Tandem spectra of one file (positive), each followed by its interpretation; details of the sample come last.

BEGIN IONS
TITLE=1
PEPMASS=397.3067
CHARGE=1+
58.0657 11 C3H8N+
67.0546 12 C5H7+
70.0655 100 C4H8N+
81.0701 22 C6H9+
95.0857 21 C7H11+
121.1013 12 C9H13+
229.1954 11
253.1954 34 C19H25+
254.1988 13
271.2059 22 C19H27O+
314.2481 18 C21H32NO+
332.2589 22 C21H34NO2+
343.2631 19
361.2859 60 C22H37N2O2+
362.2886 15
379.2961 50 C22H39N2O3+
380.2995 12
397.3067 29 C22H41N2O4+ (precursor)
END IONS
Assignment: Ion C22H41N2O4+, likely [M+H]+ of C22H40N2O4; structure open. Estimated probability 0.71. RT = 4.0 min

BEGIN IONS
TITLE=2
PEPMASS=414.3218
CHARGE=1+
60.0813 26 C3H10N+
81.0701 7 C6H9+
85.0286 100 C4H5O2+
93.0700 7 C7H9+
95.0856 7 C7H11+
109.1013 6 C8H13+
118.0864 34 C5H12NO2+
119.0858 11 C9H11+
121.1013 6 C9H13+
123.0805 5 C8H11O+
137.0963 8 C9H13O+
144.1021 7 C7H14NO2+
161.1327 5 C12H17+
175.1483 12 C13H19+
185.1326 11 C14H17+
203.1432 12 C14H19O+
221.1539 25 C14H21O2+
414.3216 21 C23H44NO5+ (precursor)
END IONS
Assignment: [M+H]+ of CAR 16:1;O, C23H43NO5 (rule-based lipid annotation). RT = 4.0 min

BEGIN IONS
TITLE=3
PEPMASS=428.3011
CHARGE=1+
60.0813 30 C3H10N+
67.0546 6 C5H7+
81.0701 9 C6H9+
83.0857 7 C6H11+
85.0286 100 C4H5O2+
93.0700 8 C7H9+
95.0856 6 C7H11+
107.0856 7 C8H11+
121.1013 23 C9H13+
126.0221 7
133.1013 9 C10H13+
135.1169 10 C10H15+
137.0962 9 C9H13O+
144.1021 8 C7H14NO2+
147.1169 6 C11H15+
213.1639 7 C16H21+
249.1851 20 C16H25O2+
428.3009 53 C23H42NO6+ (precursor)
END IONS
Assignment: Fragments are those of a acylcarnitine. Mass fits CAR 16:2;O2, C23H41NO6, as [M+H]+. RT = 3.9 min

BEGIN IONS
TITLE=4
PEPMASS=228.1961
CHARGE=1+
55.0548 19 C4H7+
67.0547 32 C5H7+
69.0703 21 C5H9+
81.0701 43 C6H9+
83.0857 43 C6H11+
93.0700 13 C7H9+
95.0856 100 C7H11+
97.1013 27 C7H13+
109.1013 69 C8H13+
111.0806 13 C7H11O+
119.0857 19 C9H11+
133.1014 26 C10H13+
147.1171 14 C11H15+
151.1484 11 C11H19+
175.1483 67 C13H19+
176.1517 10
193.1589 24 C13H21O+
228.1960 12 C13H26NO2+ (precursor)
END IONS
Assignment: Ion formula C13H26NO2+; adduct and structure open. Likely class: Fatty Acyls. Estimated probability 1.00. RT = 4.0 min

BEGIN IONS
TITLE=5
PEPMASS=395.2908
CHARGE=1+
67.0547 11 C5H7+
70.0655 100 C4H8N+
81.0701 11 C6H9+
87.0918 45 C4H11N2+
88.0758 14 C4H10NO+
109.1013 5 C8H13+
147.0806 7 C10H11O+
151.0755 5 C9H11O2+
163.0755 5 C10H11O2+
245.1903 8 C17H25O+
273.1852 5
330.2431 15 C21H32NO2+
359.2696 26 C22H35N2O2+
360.2532 5 C22H34NO3+
360.2733 5
377.2803 33 C22H37N2O3+
378.2837 8
395.2908 12 C22H39N2O4+ (precursor)
END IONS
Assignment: Ion C22H39N2O4+, likely [M+H]+ of C22H38N2O4; structure open. Estimated probability 0.84. RT = 3.7 min

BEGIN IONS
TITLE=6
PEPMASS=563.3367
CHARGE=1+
60.0813 42 C3H10N+
67.0546 14 C5H7+
81.0701 20 C6H9+
85.0286 100 C4H5O2+
93.0700 14 C7H9+
95.0856 18 C7H11+
107.0856 14 C8H11+
109.1013 10 C8H13+
121.1013 38 C9H13+
126.0221 95 C2H8NO3S+
133.1013 10 C10H13+
135.1170 24 C10H15+
144.1021 30 C7H14NO2+
149.1327 10 C11H17+
277.2166 17 C18H29O2+
413.3057 9
438.3218 19 C25H44NO5+
563.3362 16 C27H51N2O8S+ (precursor)
END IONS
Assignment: Ion C27H51N2O8S+, likely [M+H]+ of C27H50N2O8S; structure open. Estimated probability 0.95. RT = 3.9 min.
Ranked candidates for C27H50N2O8S [M+H]+: C[N+](C)(C)CC(CC(=O)[O-])OC(=O)CCCCCCCC=CCCCCCCCC(=O)NCCS(=O)(=O)O (in silico), p=0.19; none of these, p=0.81

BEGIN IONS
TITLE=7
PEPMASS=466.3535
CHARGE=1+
67.0547 33 C5H7+
81.0702 54 C6H9+
85.0286 58 C4H5O2+
95.0857 68 C7H11+
100.0758 62 C5H10NO+
107.0857 32 C8H11+
109.1013 38 C8H13+
121.1014 33 C9H13+
123.0442 30 C7H7O2+
126.0222 32
131.0857 31 C10H11+
145.1014 29 C11H13+
175.1191 60
211.1484 57 C16H19+
253.1954 30 C19H25+
269.1902 30
395.2949 100 C27H39O2+
413.3054 41 C27H41O3+
END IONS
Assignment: acylcarnitine; CAR 20:3;O; C27H47NO5; [M+H]+. RT = 4.0 min

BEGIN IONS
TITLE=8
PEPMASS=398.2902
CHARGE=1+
70.0655 23
72.0811 13
81.0701 12 C6H9+
95.0856 13 C7H11+
107.0856 7 C8H11+
109.1013 9 C8H13+
159.1170 8 C12H15+
195.0993 16
253.1953 43 C19H25+
254.1986 9
301.2140 11
319.2247 8
327.2322 100 C22H31O2+
328.2356 24
345.2428 40 C22H33O3+
346.2463 11
363.3010 19
381.3114 8
END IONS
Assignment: Ion formula C22H40NO5+; adduct and structure open. Likely class: Steroids and steroid derivatives. Estimated probability 1.00. RT = 3.8 min

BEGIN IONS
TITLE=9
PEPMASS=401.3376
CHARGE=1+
58.0656 20 C3H8N+
67.0546 16 C5H7+
70.0655 100 C4H8N+
81.0701 26 C6H9+
95.0856 31 C7H11+
107.0856 12 C8H11+
109.1013 15 C8H13+
121.1013 20 C9H13+
135.1170 12 C10H15+
299.0313 15
318.2793 12 C21H36NO+
336.2901 41 C21H38NO2+
337.2939 11
365.3165 51 C22H41N2O2+
366.3202 10
383.3275 49 C22H43N2O3+
384.3304 13
401.3372 22 C22H45N2O4+ (precursor)
END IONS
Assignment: Ion C22H45N2O4+, likely [M+H]+ of C22H44N2O4; structure open. Estimated probability 0.94. RT = 4.0 min

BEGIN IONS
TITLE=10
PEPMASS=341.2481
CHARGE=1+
81.0701 14 C6H9+
85.0286 11 C4H5O2+
93.0700 11 C7H9+
95.0856 14 C7H11+
105.0336 28 C7H5O+
105.0700 12 C8H9+
107.0856 14 C8H11+
119.0857 11 C9H11+
133.1013 10 C10H13+
147.1170 14 C11H15+
159.1170 15 C12H15+
161.1327 11 C12H17+
163.0756 47 C10H11O2+
171.1170 16 C13H15+
213.1640 16 C16H21+
281.2268 14 C21H29+
323.2373 12 C23H31O+
341.2480 100 C23H33O2+ (precursor)
END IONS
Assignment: Ion formula C23H33O2+; adduct and structure open. Likely class: Steroids and steroid derivatives. Estimated probability 1.00. RT = 3.8 min.
Ranked candidates for C23H36O4 [M+H-2H2O]+: Nor-3k, 7a-COOH, CC(CC(=O)O)C1CCC2C3C(O)CC4CC(=O)CCC4(C)C3CCC12C, p=0.29; CC(CC(=O)O)C1CCC2C3C=CC4CC(O)CCC4(C)C3CC(O)C12C, p=0.05; none of these, p=0.66

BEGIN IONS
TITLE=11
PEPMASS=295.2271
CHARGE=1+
67.0546 60 C5H7+
71.0859 69 C5H11+
79.0545 34 C6H7+
81.0701 60 C6H9+
83.0857 33 C6H11+
93.0700 45 C7H9+
95.0856 44 C7H11+
97.1013 49 C7H13+
99.0806 50 C6H11O+
107.0857 39 C8H11+
109.1013 35 C8H13+
121.1013 31 C9H13+
125.0962 48 C8H13O+
135.1169 30 C10H15+
151.1119 51 C10H15O+
161.1327 30 C12H17+
277.2165 100 C18H29O2+
295.2270 48 C18H31O3+ (precursor)
END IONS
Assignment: Ion formula C18H31O3+; adduct and structure open. Estimated probability 1.00. RT = 3.7 min

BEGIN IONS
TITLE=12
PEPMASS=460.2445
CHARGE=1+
70.0655 20 C4H8N+
86.0966 3
116.0707 96 C5H10NO2+
117.0740 5
120.0809 100 C8H10N+
121.0842 8
149.0963 1
170.1177 5 C9H16NO2+
263.1392 2
END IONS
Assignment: Ion formula C24H34N3O6+; adduct and structure open. Likely class: Carboxylic acids and derivatives. Estimated probability 0.97. RT = 3.9 min

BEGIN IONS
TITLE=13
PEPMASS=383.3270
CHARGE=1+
55.0548 5 C4H7+
67.0546 8 C5H7+
70.0655 25 C4H8N+
72.0811 78 C4H10N+
73.0651 4 C4H9O+
81.0701 12 C6H9+
93.0700 6 C7H9+
95.0856 13 C7H11+
98.0602 5 C5H8NO+
107.0856 4 C8H11+
109.1013 5 C8H13+
121.1013 6 C9H13+
133.1013 4 C10H13+
135.1170 4 C10H15+
348.2902 56 C22H38NO2+
349.2935 14
365.3167 100 C22H41N2O2+
366.3201 26
END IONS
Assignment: Ion C22H43N2O3+, likely [M+H]+ of C22H42N2O3; structure open. Estimated probability 0.97. RT = 3.8 min

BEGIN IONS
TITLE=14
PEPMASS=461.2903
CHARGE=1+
81.0701 44 C6H9+
85.0286 27 C4H5O2+
93.0700 32 C7H9+
95.0856 38 C7H11+
105.0700 26 C8H9+
107.0857 32 C8H11+
109.1013 22 C8H13+
116.0708 26
119.0856 25 C9H11+
121.1013 23 C9H13+
135.1169 24 C10H15+
145.1013 39 C11H13+
147.1171 27 C11H15+
155.0704 35 C8H11O3+
159.1171 56 C12H15+
161.1326 23 C12H17+
173.1328 23 C13H17+
253.1954 100 C19H25+
END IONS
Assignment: Level 4: C27H41O6+. RT = 3.7 min

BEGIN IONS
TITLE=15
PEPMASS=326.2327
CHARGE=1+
69.0703 4 C5H9+
79.0545 5 C6H7+
81.0701 5 C6H9+
83.0494 6
86.0966 100 C5H12N+
87.0999 5
93.0700 10 C7H9+
107.0856 7 C8H11+
128.1072 6
132.1021 70 C6H14NO2+
133.1013 12
135.1170 15
149.1327 10
159.1171 6 C12H15+
177.1276 11 C12H17O+
262.2168 8 C17H28NO+
308.2224 7 C18H30NO3+
326.2329 7 C18H32NO4+ (precursor)
END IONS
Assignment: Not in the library, but it fragments like 3-hydroxylauroyl leucine (CCCCCCCCCC(O)CC(=O)NC(CC(C)C)C(=O)O) offset by -4.0313 = -H4. That gives C18H31NO4 ([M+H]+). Suggests four fewer hydrogens (two more double bonds or rings). The link is tentative. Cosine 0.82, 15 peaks. RT = 3.8 min

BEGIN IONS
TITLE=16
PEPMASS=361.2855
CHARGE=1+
67.0547 30 C5H7+
69.0703 15 C5H9+
72.0812 100 C4H10N+
81.0701 35 C6H9+
93.0700 16 C7H9+
95.0857 18 C7H11+
109.1013 18 C8H13+
121.1013 14 C9H13+
147.0807 21 C10H11O+
163.0756 38 C10H11O2+
164.0790 18
175.0755 17 C11H11O2+
245.1903 19 C17H25O+
273.1853 17 C18H25O2+
290.2117 14 C18H28NO2+
342.2513 22
344.2589 54 C22H34NO2+
361.2854 76 C22H37N2O2+ (precursor)
END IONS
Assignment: Ion formula C22H37N2O2+; adduct and structure open. Estimated probability 0.99. RT = 3.8 min

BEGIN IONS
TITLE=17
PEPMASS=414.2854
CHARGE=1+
60.0813 27 C3H10N+
81.0701 9 C6H9+
85.0286 100 C4H5O2+
93.0700 9 C7H9+
95.0856 8 C7H11+
107.0856 7 C8H11+
109.1013 6 C8H13+
118.0864 94 C5H12NO2+
119.0857 12 C9H11+
121.1013 7 C9H13+
137.0963 10 C9H13O+
144.1021 7 C7H14NO2+
161.1327 6 C12H17+
175.1483 13 C13H19+
185.1326 13 C14H17+
203.1433 16 C14H19O+
221.1539 28 C14H21O2+
414.2856 47 C22H40NO6+ (precursor)
END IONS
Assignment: Level 3: CAR 15:2;O2 | C22H39NO6 | [M+H]+. RT = 4.0 min

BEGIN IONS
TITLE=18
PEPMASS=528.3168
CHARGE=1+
70.0655 17
81.0701 9 C6H9+
85.0650 12 C5H9O+
109.1014 11 C8H13+
111.0806 10 C7H11O+
116.0708 60
120.0810 91
253.1955 17 C19H25+
255.2111 9 C19H27+
263.1394 12
281.2267 65 C21H29+
282.2303 16
299.2373 100 C21H31O+
300.2409 22
317.2478 12 C21H33O2+
331.0817 32
332.0850 29
335.2583 19 C21H35O3+
END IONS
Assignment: Ion formula C27H46NO9+; adduct and structure open. Likely class: Steroids and steroid derivatives. Estimated probability 0.96. RT = 3.6 min

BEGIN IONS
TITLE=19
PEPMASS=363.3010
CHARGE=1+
57.0704 13 C4H9+
67.0547 14 C5H7+
70.0655 55 C4H8N+
72.0812 100 C4H10N+
81.0701 27 C6H9+
85.0286 30 C4H5O2+
91.0544 13 C7H7+
93.0700 18 C7H9+
95.0856 26 C7H11+
105.0700 14 C8H9+
119.0857 17 C9H11+
121.1016 19 C9H13+
131.0857 14 C10H11+
133.1015 18 C10H13+
330.2796 41
346.2747 17 C22H36NO2+
347.3060 47
363.3011 32 C22H39N2O2+ (precursor)
END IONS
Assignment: Ion formula C22H39N2O2+; adduct and structure open. Estimated probability 0.98. RT = 3.9 min

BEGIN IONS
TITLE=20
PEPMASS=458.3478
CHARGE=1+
60.0813 25 C3H10N+
67.0546 19 C5H7+
69.0703 17 C5H9+
81.0701 39 C6H9+
85.0286 100 C4H5O2+
93.0700 15 C7H9+
95.0856 36 C7H11+
107.0857 20 C8H11+
109.1013 35 C8H13+
116.0708 17 C5H10NO2+
120.0810 12 C8H10N+
121.1013 17 C9H13+
135.1170 13 C10H15+
149.0964 49 C10H13O+
151.0756 22 C9H11O2+
189.1276 13 C13H17O+
279.2324 12 C18H31O2+
458.3477 56 C25H48NO6+ (precursor)
END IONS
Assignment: [M+H]+ of CAR 18:1;O2, C25H47NO6 (rule-based lipid annotation). Only the carbons, unsaturation and extra oxygens of the chain are known. RT = 3.7 min

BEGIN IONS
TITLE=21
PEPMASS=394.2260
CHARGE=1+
67.0546 72 C5H7+
69.0702 24 C5H9+
79.0545 20 C6H7+
81.0701 100 C6H9+
83.0857 22 C6H11+
93.0700 42 C7H9+
95.0856 90 C7H11+
107.0856 32 C8H11+
109.1013 58 C8H13+
119.0857 21 C9H11+
121.1013 37 C9H13+
123.1169 29 C9H15+
133.1013 19 C10H13+
135.1169 34 C10H15+
149.1326 24 C11H17+
277.2164 72
279.2321 59
359.1889 50 C18H31O5S+
END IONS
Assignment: Ion C18H36NO6S+, likely [M+NH4]+ of C18H32O6S; structure open. Likely class: Fatty Acyls. Estimated probability 0.91. RT = 3.8 min

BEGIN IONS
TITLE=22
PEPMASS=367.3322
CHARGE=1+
67.0546 10 C5H7+
69.0702 6 C5H9+
70.0655 15 C4H8N+
72.0811 100 C4H10N+
81.0701 15 C6H9+
93.0700 9 C7H9+
95.0856 12 C7H11+
107.0857 8 C8H11+
109.1013 8 C8H13+
121.1013 9 C9H13+
135.1169 7 C10H15+
332.2951 42 C22H38NO+
333.2984 12
349.3218 53 C22H41N2O+
350.3057 49 C22H40NO2+
350.3254 14
351.3092 12
367.3323 83 C22H43N2O2+ (precursor)
END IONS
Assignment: Ion formula C22H43N2O2+; adduct and structure open. Estimated probability 0.99. RT = 4.0 min

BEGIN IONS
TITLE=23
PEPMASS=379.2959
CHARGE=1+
67.0547 11 C5H7+
70.0655 6 C4H8N+
72.0811 77 C4H10N+
81.0701 12 C6H9+
93.0700 5 C7H9+
95.0857 14 C7H11+
107.0857 4 C8H11+
109.1014 10 C8H13+
113.0598 5 C6H9O2+
119.0857 4 C9H11+
133.1014 4 C10H13+
227.1797 4
245.1903 6 C17H25O+
255.1747 5
344.2589 13 C22H34NO2+
361.2855 21 C22H37N2O2+
362.2692 15 C22H36NO3+
379.2961 100 C22H39N2O3+ (precursor)
END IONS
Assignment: Ion C22H39N2O3+, likely [M+H]+ of C22H38N2O3; structure open. Estimated probability 0.84. RT = 3.7 min

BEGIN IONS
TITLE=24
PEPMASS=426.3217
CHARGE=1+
81.0701 6 C6H9+
95.0856 6 C7H11+
105.0700 5 C8H9+
107.0857 6 C8H11+
119.0856 5 C9H11+
121.1013 4 C9H13+
133.1013 6 C10H13+
135.1170 4 C10H15+
145.1013 4 C11H13+
147.1171 6 C11H15+
159.1170 7 C12H15+
199.1482 5 C15H19+
213.1640 5 C16H21+
337.2530 5 C24H33O+
355.2635 100 C24H35O2+
356.2669 25
373.2741 35 C24H37O3+
374.2775 11
END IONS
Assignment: Putatively cholic acid (C24H40O5, [M+NH4]+): CC(CCC(=O)O)C1CCC2C3C(O)CC4CC(O)CCC4(C)C3CC(O)C12C. Belongs to Lipids and lipid-like molecules > Steroids and steroid derivatives. RT = 4.0 min

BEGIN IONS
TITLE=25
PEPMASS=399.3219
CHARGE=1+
58.0656 20 C3H8N+
67.0546 9 C5H7+
70.0655 100 C4H8N+
81.0701 18 C6H9+
88.0758 9 C4H10NO+
95.0856 19 C7H11+
109.1013 9 C8H13+
121.1013 7 C9H13+
135.1169 6 C10H15+
231.2110 8
316.2638 14 C21H34NO+
327.2321 10
328.2355 6
334.2744 12 C21H36NO2+
363.3010 67 C22H39N2O2+
364.3044 17
381.3116 26 C22H41N2O3+
382.3151 6
END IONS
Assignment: Ion C22H43N2O4+, likely [M+H]+ of C22H42N2O4; structure open. Estimated probability 0.91. RT = 3.8 min

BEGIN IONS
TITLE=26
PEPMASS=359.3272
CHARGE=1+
67.0546 10 C5H7+
69.0703 7 C5H9+
72.0811 77 C4H10N+
81.0701 15 C6H9+
85.0286 7 C4H5O2+
95.0856 14 C7H11+
105.0336 16 C7H5O+
109.1013 10 C8H13+
163.0755 44
202.0860 6
324.2900 100 C20H38NO2+
325.2934 19
341.2480 11
341.3167 89 C20H41N2O2+
342.3005 6 C20H40NO3+
342.3201 20
344.2588 12
359.3271 70 C20H43N2O3+ (precursor)
END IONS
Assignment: Ion C20H43N2O3+, likely [M+H]+ of C20H42N2O3; structure open. Estimated probability 0.85. RT = 3.9 min.
Ranked candidates for C20H42N2O3 [M+H]+: NCCCCNC(=O)CCCCCCCCC(O)CCCCCCO (in silico), p=0.06; NCCCCNC(=O)CCCCCCCC(O)CCCCCCCO (in silico), p=0.05; none of these, p=0.89

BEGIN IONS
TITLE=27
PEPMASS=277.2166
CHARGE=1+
67.0547 61 C5H7+
69.0703 24 C5H9+
79.0545 57 C6H7+
81.0701 95 C6H9+
83.0858 18 C6H11+
91.0543 17 C7H7+
93.0700 100 C7H9+
95.0856 74 C7H11+
107.0856 65 C8H11+
109.1013 37 C8H13+
119.0857 20 C9H11+
121.1013 85 C9H13+
123.1169 19 C9H15+
133.1014 26 C10H13+
135.1170 89 C10H15+
147.1170 17 C11H15+
149.1328 38 C11H17+
277.2165 98 C18H29O2+ (precursor)
END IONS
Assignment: Ion formula C18H29O2+; adduct and structure open. Estimated probability 1.00. Possibly an in-source product of scan 21. RT = 3.9 min

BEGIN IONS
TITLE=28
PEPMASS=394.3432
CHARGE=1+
67.0547 3
70.0656 3
72.0812 7 C4H10N+
81.0701 5 C6H9+
93.0700 3
95.0856 4
100.0758 100 C5H10NO+
101.0792 5
109.1013 3
121.1013 3
171.1494 3
253.1953 9
271.2060 4
278.2481 10 C18H32NO+
325.2528 3
343.2637 6
377.3162 5 C23H41N2O2+
394.3433 74 C23H44N3O2+ (precursor)
END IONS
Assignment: Best ion formula, uncertain: C23H44N3O2+. Estimated probability 0.64. RT = 4.0 min.
Ranked candidates for C23H43N3O2 [M+H]+: CCCCCC=CCC=CCCCC(=O)NCCCCNCCCNC(C)=O (in silico), p=0.12; none of these, p=0.88

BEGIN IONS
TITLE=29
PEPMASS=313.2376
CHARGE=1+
67.0546 13 C5H7+
71.0859 19 C5H11+
81.0701 17 C6H9+
93.0700 10 C7H9+
95.0857 14 C7H11+
97.1013 8 C7H13+
99.0806 13 C6H11O+
105.0336 12 C7H5O+
107.0857 9 C8H11+
109.1013 13 C8H13+
121.1013 8 C9H13+
135.1170 11 C10H15+
141.1275 31 C9H17O+
149.0599 100 C9H9O2+
169.1225 11 C10H17O2+
277.2165 28 C18H29O2+
295.2271 41 C18H31O3+
296.2304 9
END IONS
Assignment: Ion C18H33O4+, likely [M+H]+ of C18H32O4; structure open. Estimated probability 0.80. RT = 4.0 min

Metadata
Organism or sample type: Mus musculus
Acquired on: Q Exactive
Method: C18 positive mode DDA Q Exactive
Material: feces
Project: Maternal Infant Mouse Antibiotics
